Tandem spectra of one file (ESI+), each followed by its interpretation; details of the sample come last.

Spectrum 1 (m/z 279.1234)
131.0488=563 [C9H7O+] 132.0503=60 159.0451=59 187.0387=41 189.0550=999 [C11H9O3+ (*Cc1c(OC)ccc2ccc(=O)oc12)] 190.0595=100 243.1009=87 [C15H15O3+ (loss of 2 H2O)]
Call: [M+H]+, C15H18O5, COc1ccc2ccc(=O)oc2c1CC(O)C(C)(C)O, Meranzin [level 2]. Elutes at 507 s.

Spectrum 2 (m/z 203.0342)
91.0544=174 119.0491=127 [C8H7O+ (loss of C3O3)] 131.0491=200 [C9H7O+ (loss of C2O3)] 147.0438=999 [C9H7O2+ (loss of C2O2)] 148.0483=63 159.0438=117 [C10H7O2+ (loss of CO2)] 175.0390=41 [C10H7O3+ (loss of CO)] 203.0343=406 [precursor]
Call: The ion is C11H7O4+. (p = 1.00). Elutes at 480 s.

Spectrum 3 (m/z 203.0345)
91.0547=156 119.0480=124 131.0492=223 [C9H7O+ (loss of C2O3)] 147.0442=999 [C9H7O2+ (loss of C2O2)] 148.0475=57 159.0444=99 [C10H7O2+ (loss of CO2)] 203.0342=370 [precursor]
Call: The ion is C11H7O4+. Likely class: Coumarins and derivatives. (p = 1.00). Elutes at 479 s.

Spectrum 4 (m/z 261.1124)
103.0555=81 131.0495=999 [C9H7O+] 132.0525=73 159.0437=119 [C10H7O2+] 161.0599=52 [C10H9O2+] 173.0615=45 189.0549=961 [C11H9O3+ (loss of C4H8O)] 190.0575=73
Call: The ion is C15H17O4+. (p = 1.00). Elutes at 494 s.

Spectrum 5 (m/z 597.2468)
255.0968=88 283.0944=999 [C15H16NaO4+] 284.0974=191 337.1418=121 [C19H22NaO4+] 435.2156=131 436.2181=58 597.2455=638 [precursor]
Call: C34H38NaO8+; most likely C34H38O8 as [M+Na]+. No structure assigned. (p = 0.98). Elutes at 485 s.

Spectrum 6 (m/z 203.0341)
91.0542=203 103.0545=41 [C8H7+ (loss of C3O4)] 119.0494=112 [C8H7O+ (loss of C3O3)] 131.0491=208 [C9H7O+ (loss of C2O3)] 147.0439=999 [C9H7O2+ (loss of C2O2)] 148.0473=71 159.0440=106 [C10H7O2+ (loss of CO2)] 203.0340=323 [precursor]
Call: The ion is C11H7O4+. Likely class: Coumarins and derivatives. (p = 1.00). Elutes at 482 s.

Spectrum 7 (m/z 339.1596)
147.0441=124 [C9H7O2+] 159.0445=58 [C10H7O2+] 203.0341=999 [C11H7O4+] 204.0376=100
Call: The ion is C21H23O4+. (p = 1.00). Elutes at 480 s.

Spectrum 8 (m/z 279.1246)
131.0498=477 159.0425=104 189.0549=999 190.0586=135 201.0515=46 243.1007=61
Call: No annotation. Elutes at 470 s.

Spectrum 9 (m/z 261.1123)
103.0544=98 [C8H7+] 131.0490=999 [C9H7O+] 132.0524=105 159.0443=113 [C10H7O2+] 161.0608=59 189.0549=949 [C11H9O3+ (loss of C4H8O)] 190.0582=110
Call: The ion is C15H17O4+. (p = 1.00). Elutes at 495 s.

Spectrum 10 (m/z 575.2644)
107.0849=61 [C8H11+] 135.1155=190 153.1288=171 163.0392=322 [C9H7O3+] 164.0442=56 175.0388=66 [C10H7O3+] 189.0547=999 [C11H9O3+] 190.0588=140 243.1019=386 [C15H15O3+] 244.1064=70 261.1128=408 [C15H17O4+] 262.1167=115 296.1637=177 297.1669=44
Call: C34H39O8+; most likely C34H38O8 as [M+H]+. No structure assigned. This ion alone may not settle the call. (p = 0.92). Elutes at 485 s.

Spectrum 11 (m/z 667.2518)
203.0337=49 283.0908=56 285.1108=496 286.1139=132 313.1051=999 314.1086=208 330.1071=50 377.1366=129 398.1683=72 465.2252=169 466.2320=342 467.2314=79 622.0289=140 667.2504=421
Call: Unknown. Elutes at 502 s.

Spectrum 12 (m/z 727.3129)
135.1167=134 [C10H15+] 153.1274=355 [C10H17O+] 203.0341=999 [C11H7O4+] 204.0374=126 215.0339=101 [C12H7O4+]
Call: The ion is C42H47O11+. (p = 0.93). Elutes at 477 s.

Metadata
Source given for the study: food metagenome
Instrument: maXis
Preparation in this study: Standard ethanol extraction; C18 reversed-phase UHPLC; Bruker maXis Impact QTOF, positive polarity data-dependent LC-MS/MS.
Sample metadata: extract: ethanol; method: dilution 1x
Study: GFOP - Food - Plate16 fruit/veg
Accession: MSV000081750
